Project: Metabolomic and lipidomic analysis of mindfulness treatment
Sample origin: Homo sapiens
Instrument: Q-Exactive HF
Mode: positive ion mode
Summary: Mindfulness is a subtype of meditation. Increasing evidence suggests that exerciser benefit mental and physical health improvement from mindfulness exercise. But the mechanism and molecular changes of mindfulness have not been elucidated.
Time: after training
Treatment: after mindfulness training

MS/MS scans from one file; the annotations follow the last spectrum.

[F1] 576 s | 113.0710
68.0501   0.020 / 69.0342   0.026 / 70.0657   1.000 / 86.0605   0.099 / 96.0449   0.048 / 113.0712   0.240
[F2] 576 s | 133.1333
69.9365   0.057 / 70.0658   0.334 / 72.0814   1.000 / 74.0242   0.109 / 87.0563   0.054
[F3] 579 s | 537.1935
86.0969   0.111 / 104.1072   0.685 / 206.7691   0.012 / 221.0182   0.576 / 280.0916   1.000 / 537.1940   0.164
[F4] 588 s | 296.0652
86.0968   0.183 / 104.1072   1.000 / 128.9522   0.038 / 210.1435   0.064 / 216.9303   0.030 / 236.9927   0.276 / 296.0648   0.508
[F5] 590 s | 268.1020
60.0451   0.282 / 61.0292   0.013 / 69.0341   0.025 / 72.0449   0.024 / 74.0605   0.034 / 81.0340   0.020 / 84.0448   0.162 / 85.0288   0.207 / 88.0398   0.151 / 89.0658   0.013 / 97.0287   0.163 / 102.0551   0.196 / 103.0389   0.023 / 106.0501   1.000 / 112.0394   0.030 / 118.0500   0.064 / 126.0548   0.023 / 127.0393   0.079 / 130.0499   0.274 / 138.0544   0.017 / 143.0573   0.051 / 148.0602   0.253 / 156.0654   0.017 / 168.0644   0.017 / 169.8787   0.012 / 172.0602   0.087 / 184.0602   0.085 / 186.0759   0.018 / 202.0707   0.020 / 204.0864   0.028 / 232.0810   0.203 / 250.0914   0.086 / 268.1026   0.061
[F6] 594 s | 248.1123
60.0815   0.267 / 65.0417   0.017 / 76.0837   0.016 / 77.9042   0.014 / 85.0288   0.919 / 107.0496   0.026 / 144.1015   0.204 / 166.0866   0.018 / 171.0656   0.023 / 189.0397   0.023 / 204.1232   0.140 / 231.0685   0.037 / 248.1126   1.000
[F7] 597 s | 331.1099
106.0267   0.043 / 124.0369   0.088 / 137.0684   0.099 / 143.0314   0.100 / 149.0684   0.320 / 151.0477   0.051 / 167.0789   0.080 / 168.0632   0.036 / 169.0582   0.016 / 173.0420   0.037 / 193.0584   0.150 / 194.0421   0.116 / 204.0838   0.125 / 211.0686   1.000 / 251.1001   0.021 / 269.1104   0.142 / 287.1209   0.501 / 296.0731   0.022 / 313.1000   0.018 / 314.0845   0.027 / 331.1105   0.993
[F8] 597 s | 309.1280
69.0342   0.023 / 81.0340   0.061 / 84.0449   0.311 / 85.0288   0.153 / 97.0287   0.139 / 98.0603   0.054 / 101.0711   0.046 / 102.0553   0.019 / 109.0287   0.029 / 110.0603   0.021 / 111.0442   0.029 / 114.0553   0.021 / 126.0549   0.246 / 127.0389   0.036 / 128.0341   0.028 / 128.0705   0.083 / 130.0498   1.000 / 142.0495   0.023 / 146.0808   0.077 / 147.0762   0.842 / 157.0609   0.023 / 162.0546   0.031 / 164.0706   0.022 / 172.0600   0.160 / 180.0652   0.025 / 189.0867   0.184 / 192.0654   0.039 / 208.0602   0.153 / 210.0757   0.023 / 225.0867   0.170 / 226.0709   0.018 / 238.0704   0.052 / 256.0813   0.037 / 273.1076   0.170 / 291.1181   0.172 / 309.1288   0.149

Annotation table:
F1 (113.0710): Likely formula C5H8N2O ([M+H]+, ion C5H9N2O+).
Assigned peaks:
  70.0657: C4H8N+ (HNCO lost)
  86.0605: C4H8NO+ (HCN lost)
  96.0449: C5H6NO+ (NH3 lost)
  113.0712: precursor
F2 (133.1333): Likely formula C6H16N2O ([M+H]+, ion C6H17N2O+).
Structure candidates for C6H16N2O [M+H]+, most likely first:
  CCNCC[N+](C)(C)[O-] (in silico), p=11%
  2-[2-(dimethylamino)ethylamino]ethanol, CN(C)CCNCCO, p=6%
  1-N-methoxy-1-N,2-N-dimethylpropane-1,2-diamine, CNC(C)CN(C)OC, p=4%
  other, p=79%
Assigned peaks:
  70.0658: C4H8N+ (C2H9NO lost)
  72.0814: C4H10N+ (C2H7NO lost)
F3 (537.1935): The ion is C16H40N2NaO12P2+.
Assigned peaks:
  86.0969: C5H12N+
  104.1072: C5H14NO+
  280.0916: C8H20NNaO6P+
  537.1940: precursor
F4 (296.0652): Glycero-3-phosphocholine, C[N+](C)(C)CCOP(=O)([O-])OCC(O)CO; C8H20NO6P, [M+K]+. No standard was run.
Structure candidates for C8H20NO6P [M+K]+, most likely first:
  Glycero-3-phosphocholine, C[N+](C)(C)CCOP(=O)([O-])OCC(O)CO, p=95%
  other, p=5%
Assigned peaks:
  86.0968: C5H12N+
  104.1072: C5H14NO+ choline
  236.9927: C5H11KO6P+ (C3H9N lost)
  296.0648: precursor
F5 (268.1020): The ion is C9H18NO8+. Estimated probability 1.00.
Assigned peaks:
  60.0451: C2H6NO+
  84.0448: C4H6NO+
  85.0288: C4H5O2+
  88.0398: C3H6NO2+
  97.0287: C5H5O2+
  102.0551: C4H8NO2+
  106.0501: C3H8NO3+
  118.0500: C4H8NO3+
  127.0393: C6H7O3+
  130.0499: C5H8NO3+
  148.0602: C5H10NO4+
  172.0602: C7H10NO4+ (C2H8O4 lost)
  184.0602: C8H10NO4+ (CH8O4 lost)
  232.0810: C9H14NO6+ (2 H2O lost)
  250.0914: C9H16NO7+ (H2O lost)
  268.1026: precursor
F6 (248.1123): CAR 3:1;O2, C10H17NO6, [M+H]+; acylcarnitine by its class-specific fragments. Only the carbons, unsaturation and extra oxygens of the chain are known.
Assigned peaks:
  60.0815: C3H10N+
  85.0288: C4H5O2+
  144.1015: C7H14NO2+
  204.1232: C9H18NO4+ (CO2 lost)
  248.1126: precursor
F7 (331.1099): Likely formula C11H20N2O8 ([M+Na]+, ion C11H20N2NaO8+). Estimated probability 0.98.
Structure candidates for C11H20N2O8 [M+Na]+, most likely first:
  NC(=O)CCC(NC(C=O)C(O)C(O)C(O)CO)C(=O)O (in silico), p=18%
  other, p=82%
Assigned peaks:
  106.0267: C4H5NNaO+
  124.0369: C4H7NNaO2+
  137.0684: C5H10N2NaO+
  143.0314: C4H8NaO4+
  149.0684: C6H10N2NaO+
  151.0477: C5H8N2NaO2+
  167.0789: C6H12N2NaO2+
  193.0584: C7H10N2NaO3+
  194.0421: C7H9NNaO4+
  204.0838: C6H15NNaO5+
  211.0686: C7H12N2NaO4+
  269.1104: C10H18N2NaO5+ (CH2O3 lost)
  287.1209: C10H20N2NaO6+ (CO2 lost)
  331.1105: precursor
F8 (309.1280): Likely formula C11H20N2O8 ([M+H]+, ion C11H21N2O8+). Class: Carboxylic acids and derivatives.
Structure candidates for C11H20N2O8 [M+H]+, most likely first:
  NC(=O)CCC(NCC1(O)OCC(O)C(O)C1O)C(=O)O, p=12%
  NC(=O)CCC(NCC(=O)C(O)C(O)C(O)CO)C(=O)O, p=10%
  NC(=O)CCC(NC(C=O)C(O)C(O)C(O)CO)C(=O)O (in silico), p=9%
  NC(=O)CCC(NC1OC(CO)C(O)C(O)C1O)C(=O)O, p=5%
  other, p=64%
Assigned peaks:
  81.0340: C5H5O+
  84.0449: C4H6NO+
  85.0288: C4H5O2+
  97.0287: C5H5O2+
  98.0603: C5H8NO+
  101.0711: C4H9N2O+
  126.0549: C6H8NO2+
  128.0705: C6H10NO2+
  130.0498: C5H8NO3+
  146.0808: C6H12NO3+
  147.0762: C5H11N2O3+
  172.0600: C7H10NO4+
  189.0867: C7H13N2O4+
  208.0602: C10H10NO4+
  225.0867: C10H13N2O4+ (CH8O4 lost)
  238.0704: C11H12NO5+ (H9NO3 lost)
  273.1076: C11H17N2O6+ (2 H2O lost)
  291.1181: C11H19N2O7+ (H2O lost)
  309.1288: precursor
